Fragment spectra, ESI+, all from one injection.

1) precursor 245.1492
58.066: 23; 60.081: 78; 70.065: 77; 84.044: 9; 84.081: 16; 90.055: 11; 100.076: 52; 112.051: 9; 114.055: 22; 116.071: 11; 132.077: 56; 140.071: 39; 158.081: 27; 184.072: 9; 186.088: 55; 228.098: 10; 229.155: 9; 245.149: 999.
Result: Ion formula C11H21N2O4+; adduct and structure open. Estimated probability 0.99. RT = 0.3 min

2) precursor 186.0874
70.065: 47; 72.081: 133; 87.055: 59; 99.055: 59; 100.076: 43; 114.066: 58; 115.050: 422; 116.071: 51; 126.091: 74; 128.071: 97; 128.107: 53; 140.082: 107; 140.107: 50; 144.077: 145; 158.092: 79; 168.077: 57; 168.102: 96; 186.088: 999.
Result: Best ion formula, uncertain: C7H12N3O3+. Estimated probability 0.59. RT = 0.3 min

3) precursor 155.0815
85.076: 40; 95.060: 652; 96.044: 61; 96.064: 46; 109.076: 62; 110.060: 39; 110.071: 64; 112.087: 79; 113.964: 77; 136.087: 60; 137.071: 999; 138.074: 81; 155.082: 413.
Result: C7H11N2O2+; most likely C7H10N2O2 as [M+H]+. No structure assigned. Estimated probability 0.96. RT = 0.3 min.
Structure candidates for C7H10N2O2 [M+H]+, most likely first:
3-(1-methylimidazol-4-yl)propanoic acid, Cn1cnc(CCC(=O)O)c1 13%
other 87%

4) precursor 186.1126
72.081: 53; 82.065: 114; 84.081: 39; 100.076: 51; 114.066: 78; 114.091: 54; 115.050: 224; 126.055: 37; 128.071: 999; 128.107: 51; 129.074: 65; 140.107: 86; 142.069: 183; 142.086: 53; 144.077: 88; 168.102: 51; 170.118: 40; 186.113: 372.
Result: C9H16NO3+; most likely C9H15NO3 as [M+H]+. No structure assigned. Class: Carboxylic acids and derivatives. Estimated probability 0.94. RT = 0.3 min

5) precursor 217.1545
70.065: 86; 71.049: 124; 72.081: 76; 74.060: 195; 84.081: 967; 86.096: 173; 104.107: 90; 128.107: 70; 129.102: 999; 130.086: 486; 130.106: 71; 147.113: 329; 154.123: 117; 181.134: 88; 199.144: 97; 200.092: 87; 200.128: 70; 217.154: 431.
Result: Formula C10H20N2O3, ion [M+H]+. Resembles Lys-C4:0 (CCCC(=O)NC(CCCCN)C(=O)O) but not peak for peak; possibly an isomer. Ambiguous: C4:0 N-Acyl Lysine (CCCC(=O)NCCCCC(N)C(=O)O) fits too. RT = 0.4 min

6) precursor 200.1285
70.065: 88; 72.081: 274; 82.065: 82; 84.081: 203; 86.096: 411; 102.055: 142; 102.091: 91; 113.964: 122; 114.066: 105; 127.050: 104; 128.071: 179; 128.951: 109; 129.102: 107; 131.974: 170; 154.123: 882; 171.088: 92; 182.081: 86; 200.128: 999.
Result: Ion formula C10H18NO3+; adduct and structure open. Estimated probability 0.95. RT = 0.4 min

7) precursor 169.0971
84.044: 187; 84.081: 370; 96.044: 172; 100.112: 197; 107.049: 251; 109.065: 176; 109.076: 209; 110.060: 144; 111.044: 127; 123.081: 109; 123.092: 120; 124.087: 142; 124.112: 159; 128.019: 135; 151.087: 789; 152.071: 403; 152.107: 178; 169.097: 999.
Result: Ion formula C8H13N2O2+; adduct and structure open. Estimated probability 1.00. RT = 0.4 min

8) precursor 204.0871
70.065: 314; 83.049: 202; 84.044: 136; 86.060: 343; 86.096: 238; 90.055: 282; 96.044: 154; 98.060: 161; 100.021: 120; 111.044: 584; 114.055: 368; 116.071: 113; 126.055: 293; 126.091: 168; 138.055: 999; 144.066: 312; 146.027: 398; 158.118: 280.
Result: Ion formula C8H14NO5+; adduct and structure open. Estimated probability 0.92. RT = 0.4 min.
Structure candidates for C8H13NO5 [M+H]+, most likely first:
N2-Acetyl-aminoadipate, CC(=O)NC(CCCC(=O)O)C(=O)O 5%
CC(=O)NC1C2OCC(O2)C(O)C1O 4%
CC(=O)NC1C(O)OC2COC1C2O 3%
other 88%

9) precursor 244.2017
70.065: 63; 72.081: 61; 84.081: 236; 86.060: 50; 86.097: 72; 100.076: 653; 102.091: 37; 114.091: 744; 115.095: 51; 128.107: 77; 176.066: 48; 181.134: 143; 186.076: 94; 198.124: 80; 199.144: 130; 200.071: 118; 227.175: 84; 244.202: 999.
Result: Ion formula C12H26N3O2+; adduct and structure open. Estimated probability 1.00. RT = 0.4 min

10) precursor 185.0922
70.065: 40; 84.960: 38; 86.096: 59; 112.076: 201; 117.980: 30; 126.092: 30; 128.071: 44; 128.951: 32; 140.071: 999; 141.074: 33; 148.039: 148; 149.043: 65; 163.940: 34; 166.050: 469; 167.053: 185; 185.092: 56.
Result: Ion formula C8H13N2O3+; adduct and structure open. Estimated probability 0.98. RT = 0.4 min

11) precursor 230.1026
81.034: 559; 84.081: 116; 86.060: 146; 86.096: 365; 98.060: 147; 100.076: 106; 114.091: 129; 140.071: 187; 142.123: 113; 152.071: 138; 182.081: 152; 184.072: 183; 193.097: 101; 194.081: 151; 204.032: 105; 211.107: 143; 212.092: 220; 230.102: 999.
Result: Formula C10H15NO5 ([M+H]+), rings plus double bonds: 4. No structure assigned. RT = 0.4 min

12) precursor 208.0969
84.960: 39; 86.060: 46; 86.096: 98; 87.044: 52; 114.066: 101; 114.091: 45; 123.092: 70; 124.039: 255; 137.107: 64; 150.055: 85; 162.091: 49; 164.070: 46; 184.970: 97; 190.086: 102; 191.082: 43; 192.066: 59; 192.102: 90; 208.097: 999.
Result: Ion formula C11H14NO3+; adduct and structure open. Estimated probability 0.98. RT = 0.4 min

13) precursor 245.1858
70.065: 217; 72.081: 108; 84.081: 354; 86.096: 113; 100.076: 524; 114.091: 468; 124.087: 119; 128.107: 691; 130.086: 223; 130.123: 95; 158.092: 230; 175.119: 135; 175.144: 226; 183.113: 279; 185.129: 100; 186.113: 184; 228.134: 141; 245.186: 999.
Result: C12H25N2O3+; most likely C12H24N2O3 as [M+H]+. No structure assigned. Estimated probability 0.92. RT = 0.4 min.
Structure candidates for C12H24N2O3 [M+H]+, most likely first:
CCCC(=O)NC(CCCCN(C)C)C(=O)O (in silico) 13%
other 87%

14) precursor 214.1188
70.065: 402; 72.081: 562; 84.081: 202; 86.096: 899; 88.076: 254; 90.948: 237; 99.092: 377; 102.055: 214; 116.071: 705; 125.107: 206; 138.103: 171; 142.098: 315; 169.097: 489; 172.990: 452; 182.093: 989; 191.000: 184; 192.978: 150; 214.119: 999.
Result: C9H16N3O3+; most likely C9H15N3O3 as [M+H]+. No structure assigned. Estimated probability 0.84. RT = 0.5 min

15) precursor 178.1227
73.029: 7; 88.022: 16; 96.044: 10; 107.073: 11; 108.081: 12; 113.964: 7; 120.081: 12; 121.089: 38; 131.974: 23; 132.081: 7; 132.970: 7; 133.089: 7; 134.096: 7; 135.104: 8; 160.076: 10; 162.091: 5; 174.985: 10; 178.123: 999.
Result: Ion formula C11H16NO+; adduct and structure open. Estimated probability 0.98. RT = 0.5 min

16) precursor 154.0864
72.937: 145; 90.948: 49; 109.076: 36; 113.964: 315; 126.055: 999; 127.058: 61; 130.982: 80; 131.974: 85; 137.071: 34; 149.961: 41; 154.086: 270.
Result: Ion formula C8H12NO2+; adduct and structure open. Estimated probability 0.97. RT = 0.5 min

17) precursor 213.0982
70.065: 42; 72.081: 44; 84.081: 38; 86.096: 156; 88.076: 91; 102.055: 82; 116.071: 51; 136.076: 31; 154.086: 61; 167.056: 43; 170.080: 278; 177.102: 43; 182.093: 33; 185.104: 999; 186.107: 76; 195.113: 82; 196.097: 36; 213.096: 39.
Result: C8H13N4O3+; most likely C8H12N4O3 as [M+H]+. No structure assigned. Class: Diazines. Estimated probability 0.90. RT = 0.5 min.
Structure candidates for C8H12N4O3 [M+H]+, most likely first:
CN(C=O)c1c(N)n(C)c(=O)n(C)c1=O 49%
other 51%

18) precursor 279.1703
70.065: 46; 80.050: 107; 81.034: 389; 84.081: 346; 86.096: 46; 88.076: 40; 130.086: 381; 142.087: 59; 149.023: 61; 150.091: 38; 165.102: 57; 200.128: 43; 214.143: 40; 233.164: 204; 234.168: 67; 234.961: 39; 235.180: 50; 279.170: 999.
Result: Ion formula C15H23N2O3+; adduct and structure open. Estimated probability 0.92. RT = 0.5 min

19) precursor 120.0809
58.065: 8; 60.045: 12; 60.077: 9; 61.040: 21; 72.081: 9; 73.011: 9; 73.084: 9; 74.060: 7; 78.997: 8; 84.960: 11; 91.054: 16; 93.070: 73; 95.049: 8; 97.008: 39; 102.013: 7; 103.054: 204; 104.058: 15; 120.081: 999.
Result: Ion formula C8H10N+; adduct and structure open. May be an in-source fragment. Estimated probability 0.98. RT = 0.5 min

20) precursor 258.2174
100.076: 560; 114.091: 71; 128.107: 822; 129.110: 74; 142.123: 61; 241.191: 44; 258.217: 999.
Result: C13H28N3O2+; most likely C13H27N3O2 as [M+H]+. No structure assigned. Estimated probability 0.86. RT = 0.5 min.
Structure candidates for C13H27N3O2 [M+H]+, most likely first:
CCCC(=O)NCCCCNCCCNC(C)=O (in silico) 12%
CCCC(=O)NCCCNCCCCNC(C)=O (in silico) 7%
other 81%

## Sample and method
Sample origin: Homo sapiens
MS platform: Q Exactive
Material: stool
Method: positive mode, Q Exactive
Clinical group: schizophrenia
Dataset: Schizophrenia and aging study
Keywords: Metabolomics, Stool, LC/MS
